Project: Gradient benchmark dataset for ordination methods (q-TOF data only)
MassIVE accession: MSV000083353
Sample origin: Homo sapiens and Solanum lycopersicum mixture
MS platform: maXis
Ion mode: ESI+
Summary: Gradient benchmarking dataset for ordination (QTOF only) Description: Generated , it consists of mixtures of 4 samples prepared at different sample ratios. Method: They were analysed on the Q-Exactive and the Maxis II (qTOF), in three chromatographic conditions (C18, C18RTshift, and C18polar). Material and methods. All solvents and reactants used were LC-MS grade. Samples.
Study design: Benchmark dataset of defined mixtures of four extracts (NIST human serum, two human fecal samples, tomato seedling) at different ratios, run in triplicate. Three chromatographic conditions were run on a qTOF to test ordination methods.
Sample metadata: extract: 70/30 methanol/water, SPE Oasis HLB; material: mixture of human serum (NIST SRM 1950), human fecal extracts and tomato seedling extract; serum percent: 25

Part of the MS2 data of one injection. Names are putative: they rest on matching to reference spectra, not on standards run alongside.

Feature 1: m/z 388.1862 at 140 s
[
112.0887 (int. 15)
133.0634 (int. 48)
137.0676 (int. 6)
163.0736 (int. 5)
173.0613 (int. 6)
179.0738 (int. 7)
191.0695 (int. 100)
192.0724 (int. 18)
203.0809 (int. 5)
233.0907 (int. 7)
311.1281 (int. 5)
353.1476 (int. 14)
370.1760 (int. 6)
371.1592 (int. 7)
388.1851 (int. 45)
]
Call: Likely formula C20H25N3O5 ([M+H]+, ion C20H26N3O5+). Confidence 0.83.
Fragment ions: 133.0634 C7H7N3+•; 191.0695 C11H11O3+ loss of C9H15N3O2; 203.0809 C11H11N2O2+ loss of C9H15NO3; 233.0907 C12H13N2O3+ loss of C8H13NO2; 311.1281 C19H19O4+ loss of CH7N3O; 353.1476 C20H21N2O4+ loss of H2O + NH3; 370.1760 C20H24N3O4+ loss of H2O; 371.1592 C20H23N2O5+ loss of NH3; 388.1851 precursor

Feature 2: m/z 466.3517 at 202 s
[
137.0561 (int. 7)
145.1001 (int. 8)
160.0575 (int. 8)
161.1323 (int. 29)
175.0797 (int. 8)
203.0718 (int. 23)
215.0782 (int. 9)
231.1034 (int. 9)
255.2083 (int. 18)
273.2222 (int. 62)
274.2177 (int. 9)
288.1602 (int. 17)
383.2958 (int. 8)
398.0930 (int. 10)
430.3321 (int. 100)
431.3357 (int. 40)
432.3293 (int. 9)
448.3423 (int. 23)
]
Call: Likely formula C27H47NO5 ([M+H]+, ion C27H48NO5+). Confidence 0.91.
Fragment ions: 145.1001 C11H13+; 161.1323 C12H17+; 273.2222 C19H29O+ loss of C8H19NO4; 274.2177 C18H28NO+ loss of C9H20O4; 383.2958 C26H39O2+ loss of CH9NO3; 430.3321 C27H44NO3+ loss of 2 H2O; 448.3423 C27H46NO4+ loss of H2O

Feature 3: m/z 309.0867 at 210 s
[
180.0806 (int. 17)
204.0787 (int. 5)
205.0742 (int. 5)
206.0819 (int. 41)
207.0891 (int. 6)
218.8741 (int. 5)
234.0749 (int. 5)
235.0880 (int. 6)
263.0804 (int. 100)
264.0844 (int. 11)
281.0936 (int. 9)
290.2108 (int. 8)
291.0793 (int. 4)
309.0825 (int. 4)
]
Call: Composition C17H13N2O4+; not identified further. Confidence 1.00.
Fragment ions: 180.0806 C13H10N+ loss of C4H3NO4; 263.0804 C16H11N2O2+ loss of CH2O2

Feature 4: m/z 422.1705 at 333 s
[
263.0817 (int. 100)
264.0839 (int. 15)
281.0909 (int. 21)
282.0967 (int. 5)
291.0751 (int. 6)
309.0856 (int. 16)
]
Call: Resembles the [M+H]+ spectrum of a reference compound (CC(C)CC(NC(=O)c1cc(-c2ccccn2)nc2ccccc12)C(=O)O, m/z 364.1656); the precursor differs by +C2H2O2. 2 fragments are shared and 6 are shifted. Formula C23H23N3O5, [M+H]+. Treat the relationship as a lead only.
Fragment ions: 263.0817 C16H11N2O2+ loss of C7H13NO3; 281.0909 C16H13N2O3+ loss of C7H11NO2; 291.0751 C17H11N2O3+ loss of C6H13NO2; 309.0856 C17H13N2O4+ loss of C6H11NO

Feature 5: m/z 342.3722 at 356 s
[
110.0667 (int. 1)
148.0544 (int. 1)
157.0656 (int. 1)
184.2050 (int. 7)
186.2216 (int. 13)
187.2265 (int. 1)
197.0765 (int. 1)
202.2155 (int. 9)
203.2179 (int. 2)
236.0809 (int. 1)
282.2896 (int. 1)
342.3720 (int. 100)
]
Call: Likely formula C22H48NO ([M]+, ion C22H48NO+). Confidence 0.91.
Fragment ions: 184.2050 C12H26N+ loss of C10H22O; 186.2216 C12H28N+ loss of C10H20O; 202.2155 C12H28NO+ loss of C10H20; 342.3720 precursor
Chance of each structure for C22H48NO [M]+: CCCCCCCCCC[N+](C)(C)CCCCCCCCCCO (in silico) (0.21); none of these (0.79)

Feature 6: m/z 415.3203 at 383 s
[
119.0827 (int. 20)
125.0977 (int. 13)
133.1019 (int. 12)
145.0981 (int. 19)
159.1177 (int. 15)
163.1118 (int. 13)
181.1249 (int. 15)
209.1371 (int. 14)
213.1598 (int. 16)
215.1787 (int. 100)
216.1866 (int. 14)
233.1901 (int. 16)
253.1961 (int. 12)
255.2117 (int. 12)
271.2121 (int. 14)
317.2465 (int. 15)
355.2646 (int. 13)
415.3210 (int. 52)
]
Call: Composition C27H43O3+; not identified further. Confidence 0.97.
Fragment ions: 133.1019 C10H13+; 163.1118 C11H15O+; 215.1787 C16H23+; 216.1866 C16H24+•; 233.1901 C16H25O+ loss of C11H18O2; 253.1961 C19H25+ loss of C8H18O3; 255.2117 C19H27+ loss of C8H16O3; 317.2465 C21H33O2+ loss of C6H10O; 355.2646 C24H35O2+ loss of C3H8O; 415.3210 precursor

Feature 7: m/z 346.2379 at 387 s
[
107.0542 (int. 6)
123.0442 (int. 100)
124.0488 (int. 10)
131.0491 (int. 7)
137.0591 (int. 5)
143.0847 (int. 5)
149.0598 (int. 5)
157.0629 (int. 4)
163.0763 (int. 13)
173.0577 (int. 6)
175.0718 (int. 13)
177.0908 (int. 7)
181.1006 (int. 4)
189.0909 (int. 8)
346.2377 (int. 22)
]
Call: Composition C21H32NO3+; not identified further. Confidence 0.99.
Fragment ions: 123.0442 C7H7O2+; 131.0491 C9H7O+; 137.0591 C8H9O2+; 143.0847 C11H11+; 149.0598 C9H9O2+ loss of C12H23NO; 177.0908 C11H13O2+ loss of C10H19NO; 181.1006 C14H13+ loss of C7H19NO3; 189.0909 C12H13O2+ loss of C9H19NO; 346.2377 precursor

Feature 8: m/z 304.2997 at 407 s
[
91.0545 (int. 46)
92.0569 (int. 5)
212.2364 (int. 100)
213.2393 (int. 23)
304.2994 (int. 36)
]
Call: Composition C21H38N+; not identified further. Confidence 1.00.
Fragment ions: 91.0545 C7H7+; 212.2364 C14H30N+ loss of C7H8; 304.2994 precursor

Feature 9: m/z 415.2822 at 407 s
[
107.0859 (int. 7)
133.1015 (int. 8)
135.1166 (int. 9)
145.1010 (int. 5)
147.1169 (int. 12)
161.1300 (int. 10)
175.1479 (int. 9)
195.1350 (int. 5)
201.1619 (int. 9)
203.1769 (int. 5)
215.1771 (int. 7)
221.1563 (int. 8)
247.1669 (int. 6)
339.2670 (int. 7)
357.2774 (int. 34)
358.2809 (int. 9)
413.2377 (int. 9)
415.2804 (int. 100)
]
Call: Level 3: C24H40O4 | [M+Na]+ | Deoxycholic acid or isomer | C(C)(CCC(=O)O)C1CCC2C3CCC4CC(O)CCC4(C)C3CC(O)C12C Alternative with the same formula: ChenoDeoxyCholic acid (CC(CCC(=O)O)C1CCC2C3C(O)CC4CC(O)CCC4(C)C3CCC12C).
Fragment ions: 107.0859 C8H11+; 133.1015 C10H13+; 135.1166 C10H15+; 145.1010 C11H13+; 147.1169 C11H15+; 175.1479 C13H19+; 195.1350 C10H20NaO2+; 247.1669 C14H24NaO2+ loss of C10H16O2; 415.2804 precursor

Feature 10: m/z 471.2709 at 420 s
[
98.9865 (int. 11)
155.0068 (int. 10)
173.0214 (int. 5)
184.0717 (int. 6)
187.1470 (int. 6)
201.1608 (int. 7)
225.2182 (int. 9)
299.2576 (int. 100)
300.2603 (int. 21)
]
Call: [M+H]+ of LPG 15:0, C21H43O9P. Confidence 0.91.
Fragment ions: 173.0214 C3H10O6P+; 187.1470 C14H19+; 299.2576 C18H35O3+ loss of C3H9O6P

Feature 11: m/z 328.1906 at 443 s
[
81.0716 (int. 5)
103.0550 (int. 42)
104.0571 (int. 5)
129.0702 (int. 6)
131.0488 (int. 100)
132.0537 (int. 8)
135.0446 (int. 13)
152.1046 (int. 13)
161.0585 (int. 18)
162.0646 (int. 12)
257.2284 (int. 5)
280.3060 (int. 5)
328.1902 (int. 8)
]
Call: Composition C20H26NO3+; not identified further. Confidence 1.00.
Fragment ions: 103.0550 C8H7+; 129.0702 C10H9+ loss of C10H17NO3; 131.0488 C9H7O+ loss of C11H19NO2; 135.0446 C8H7O2+ loss of C12H19NO; 161.0585 C10H9O2+ loss of C10H17NO; 328.1902 precursor

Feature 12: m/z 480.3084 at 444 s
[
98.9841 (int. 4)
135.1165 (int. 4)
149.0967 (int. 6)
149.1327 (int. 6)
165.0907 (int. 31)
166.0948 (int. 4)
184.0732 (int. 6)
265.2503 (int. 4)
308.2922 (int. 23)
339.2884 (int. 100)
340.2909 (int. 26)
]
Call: Composition C23H47NO7P+; not identified further. Confidence 1.00.
Fragment ions: 98.9841 H4O4P+; 135.1165 C10H15+; 149.0967 C10H13O+; 149.1327 C11H17+; 165.0907 C10H13O2+; 184.0732 C5H15NO4P+; 339.2884 C21H39O3+ loss of C2H8NO4P

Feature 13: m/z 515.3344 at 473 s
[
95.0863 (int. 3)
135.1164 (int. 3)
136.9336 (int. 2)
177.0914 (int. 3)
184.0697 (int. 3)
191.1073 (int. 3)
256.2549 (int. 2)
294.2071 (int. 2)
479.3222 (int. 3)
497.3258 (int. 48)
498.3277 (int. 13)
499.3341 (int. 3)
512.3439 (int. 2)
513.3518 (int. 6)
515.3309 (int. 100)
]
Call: Likely formula C29H48O6 ([M+Na]+, ion C29H48NaO6+). Confidence 0.92.
Fragment ions: 95.0863 C7H11+; 135.1164 C10H15+; 177.0914 C11H13O2+; 191.1073 C12H15O2+; 497.3258 C29H46NaO5+ loss of H2O; 515.3309 precursor

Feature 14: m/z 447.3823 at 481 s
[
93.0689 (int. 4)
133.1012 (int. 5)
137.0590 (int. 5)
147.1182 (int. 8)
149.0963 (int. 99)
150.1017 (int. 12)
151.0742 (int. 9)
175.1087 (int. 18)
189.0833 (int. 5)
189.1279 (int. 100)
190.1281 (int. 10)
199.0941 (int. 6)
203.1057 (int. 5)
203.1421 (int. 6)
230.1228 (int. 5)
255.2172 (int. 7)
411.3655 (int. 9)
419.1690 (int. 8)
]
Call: Likely formula C29H50O3 ([M+H]+, ion C29H51O3+). Confidence 0.92.
Fragment ions: 93.0689 C7H9+; 133.1012 C10H13+; 137.0590 C8H9O2+; 149.0963 C10H13O+; 151.0742 C9H11O2+; 189.1279 C13H17O+; 203.1057 C13H15O2+; 203.1421 C14H19O+
Chance of each structure for C29H50O3 [M+H]+: 13-hydroxy-alpha-tocopherol, Cc1c(C)c2c(c(C)c1O)CCC(C)(CCCC(C)CCCC(C)CCCC(C)CO)O2 (0.07); Cc1c(C)c2c(c(C)c1O)CCC(C)(CCCC(C)CCCC(C)CCCC(C)(C)O)O2 (0.05); Tocopherylquinone, CC1=C(C)C(=O)C(CCC(C)(O)CCCC(C)CCCC(C)CCCC(C)C)=C(C)C1=O (0.03); none of these (0.85)

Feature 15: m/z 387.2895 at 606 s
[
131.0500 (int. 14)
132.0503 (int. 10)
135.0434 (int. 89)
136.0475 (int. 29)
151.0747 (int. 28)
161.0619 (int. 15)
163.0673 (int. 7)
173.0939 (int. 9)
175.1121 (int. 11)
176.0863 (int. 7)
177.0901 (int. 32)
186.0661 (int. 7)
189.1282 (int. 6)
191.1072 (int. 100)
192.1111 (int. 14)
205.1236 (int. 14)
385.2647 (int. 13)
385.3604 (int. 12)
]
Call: Composition C25H39O3+; not identified further. Another ion of the same compound would help confirm this. Confidence 0.91.
Fragment ions: 135.0434 C8H7O2+; 151.0747 C9H11O2+; 175.1121 C12H15O+; 177.0901 C11H13O2+; 189.1282 C13H17O+ loss of C12H22O2; 191.1072 C12H15O2+ loss of C13H24O

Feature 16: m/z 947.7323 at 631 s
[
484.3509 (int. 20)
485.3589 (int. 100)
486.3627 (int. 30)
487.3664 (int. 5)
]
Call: Likely formula C29H50O4 ([2M+Na]+, ion C58H100NaO8+). Another ion of the same compound would help confirm this. Confidence 0.91.
Fragment ions: 484.3509 C29H49NaO4+•

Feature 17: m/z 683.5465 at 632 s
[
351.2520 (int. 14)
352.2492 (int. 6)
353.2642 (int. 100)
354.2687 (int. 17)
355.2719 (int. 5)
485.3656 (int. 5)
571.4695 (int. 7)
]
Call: Composition C38H76NaO8+; not identified further. Confidence 0.95.
Fragment ions: 353.2642 C19H38NaO4+

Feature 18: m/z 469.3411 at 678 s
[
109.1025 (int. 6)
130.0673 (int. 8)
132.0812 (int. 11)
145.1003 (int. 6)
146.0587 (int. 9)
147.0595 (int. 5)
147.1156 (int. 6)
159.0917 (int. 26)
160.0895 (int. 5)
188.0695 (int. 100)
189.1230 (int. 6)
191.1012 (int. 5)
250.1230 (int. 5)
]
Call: Composition C29H45N2O3+; not identified further. Confidence 1.00.
Fragment ions: 132.0812 C9H10N+; 145.1003 C11H13+; 147.1156 C11H15+; 159.0917 C10H11N2+; 188.0695 C11H10NO2+; 189.1230 C8H17N2O3+; 250.1230 C17H16NO+

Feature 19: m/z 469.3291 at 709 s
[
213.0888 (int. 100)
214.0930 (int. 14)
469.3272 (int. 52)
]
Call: Composition C28H46NaO4+; not identified further. Another ion of the same compound would help confirm this. Confidence 0.92.
Fragment ions: 213.0888 C12H14NaO2+; 469.3272 precursor

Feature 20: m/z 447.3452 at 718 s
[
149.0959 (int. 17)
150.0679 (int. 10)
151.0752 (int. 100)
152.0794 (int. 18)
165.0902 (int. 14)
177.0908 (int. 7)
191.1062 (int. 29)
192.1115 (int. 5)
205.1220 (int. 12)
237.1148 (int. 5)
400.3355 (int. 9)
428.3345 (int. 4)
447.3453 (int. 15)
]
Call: Composition C28H47O4+; not identified further. Confidence 1.00.
Fragment ions: 149.0959 C10H13O+; 151.0752 C9H11O2+; 165.0902 C10H13O2+; 177.0908 C11H13O2+; 191.1062 C12H15O2+; 205.1220 C13H17O2+; 447.3453 precursor

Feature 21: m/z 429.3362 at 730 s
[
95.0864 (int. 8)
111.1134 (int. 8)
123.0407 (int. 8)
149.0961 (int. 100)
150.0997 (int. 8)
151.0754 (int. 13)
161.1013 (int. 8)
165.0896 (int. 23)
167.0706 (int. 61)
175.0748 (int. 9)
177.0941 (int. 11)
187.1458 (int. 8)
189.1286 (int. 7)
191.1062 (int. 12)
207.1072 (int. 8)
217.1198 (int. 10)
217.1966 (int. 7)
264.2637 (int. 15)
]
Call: Composition C28H45O3+; not identified further. Confidence 0.96.
Fragment ions: 95.0864 C7H11+; 149.0961 C10H13O+; 151.0754 C9H11O2+; 167.0706 C9H11O3+; 175.0748 C11H11O2+; 191.1062 C12H15O2+

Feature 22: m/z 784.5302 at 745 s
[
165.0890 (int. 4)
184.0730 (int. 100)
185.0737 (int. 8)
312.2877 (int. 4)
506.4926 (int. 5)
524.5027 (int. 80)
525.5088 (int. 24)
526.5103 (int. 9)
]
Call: Likely formula C39H78NO12P ([M+H]+, ion C39H79NO12P+). Likely class: Sphingolipids. Confidence 0.96.
Fragment ions: 184.0730 C5H15NO4P+; 312.2877 C19H38NO2+; 506.4926 C33H64NO2+; 524.5027 C33H66NO3+

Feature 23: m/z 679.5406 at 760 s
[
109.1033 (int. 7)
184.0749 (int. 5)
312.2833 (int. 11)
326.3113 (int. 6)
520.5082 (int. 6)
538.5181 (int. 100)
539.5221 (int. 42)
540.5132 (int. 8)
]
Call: Likely formula C36H75N2O7P ([M+H]+, ion C36H76N2O7P+). Confidence 0.94.
Fragment ions: 184.0749 C12H10NO+; 520.5082 C34H66NO2+ loss of C2H10NO5P; 538.5181 C34H68NO3+ loss of C2H8NO4P

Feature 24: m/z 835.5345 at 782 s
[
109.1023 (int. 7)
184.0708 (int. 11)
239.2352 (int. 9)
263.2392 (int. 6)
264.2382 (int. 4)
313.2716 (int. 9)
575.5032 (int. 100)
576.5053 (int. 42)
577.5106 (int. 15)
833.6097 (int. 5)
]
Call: Likely formula C43H79O13P ([M+H]+, ion C43H80O13P+). Confidence 0.93.
Fragment ions: 239.2352 C16H31O+; 313.2716 C19H37O3+; 575.5032 C37H67O4+

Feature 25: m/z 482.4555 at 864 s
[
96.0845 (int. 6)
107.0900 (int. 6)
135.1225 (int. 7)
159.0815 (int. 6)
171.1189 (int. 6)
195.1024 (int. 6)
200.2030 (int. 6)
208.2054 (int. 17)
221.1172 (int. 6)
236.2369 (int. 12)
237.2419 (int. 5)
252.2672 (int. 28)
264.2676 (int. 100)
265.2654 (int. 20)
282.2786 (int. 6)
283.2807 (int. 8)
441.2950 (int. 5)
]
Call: Lipid: Cer 18:1;O2/12:0 (C30H59NO3, [M+H]+). Double-bond positions are not determined.
Fragment ions: 208.2054 C14H26N+; 236.2369 C16H30N+; 252.2672 C17H34N+; 264.2676 C18H34N+; 282.2786 C18H36NO+

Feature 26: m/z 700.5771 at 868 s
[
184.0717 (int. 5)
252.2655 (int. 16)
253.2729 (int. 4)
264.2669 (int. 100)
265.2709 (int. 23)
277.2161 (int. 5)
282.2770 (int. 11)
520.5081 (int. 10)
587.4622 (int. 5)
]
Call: Likely formula C40H77NO8 ([M+H]+, ion C40H78NO8+). Confidence 0.96.
Fragment ions: 264.2669 C18H34N+; 277.2161 C18H29O2+; 282.2770 C18H36NO+; 520.5081 C34H66NO2+ loss of C6H12O6

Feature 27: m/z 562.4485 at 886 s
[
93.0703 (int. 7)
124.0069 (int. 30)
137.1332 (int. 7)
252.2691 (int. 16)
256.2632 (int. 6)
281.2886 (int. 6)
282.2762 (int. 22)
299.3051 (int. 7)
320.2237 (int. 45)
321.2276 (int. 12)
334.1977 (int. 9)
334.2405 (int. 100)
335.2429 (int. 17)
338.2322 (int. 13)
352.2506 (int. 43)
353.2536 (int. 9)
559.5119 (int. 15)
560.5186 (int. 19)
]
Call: Likely formula C31H63NO5S ([M+H]+, ion C31H64NO5S+). Confidence 0.93.
Fragment ions: 93.0703 C7H9+; 124.0069 C2H6NO3S+; 137.1332 C10H17+; 252.2691 C17H34N+; 256.2632 C16H34NO+; 320.2237 C16H34NO3S+; 334.2405 C17H36NO3S+; 352.2506 C17H38NO4S+
Chance of each structure for C31H63NO5S [M+H]+: 3-hydroxy-2-(tetradecanoylamino)heptadecane-1-sulfonic acid, CCCCCCCCCCCCCCC(O)C(CS(=O)(=O)O)NC(=O)CCCCCCCCCCCCC (0.30); none of these (0.70)
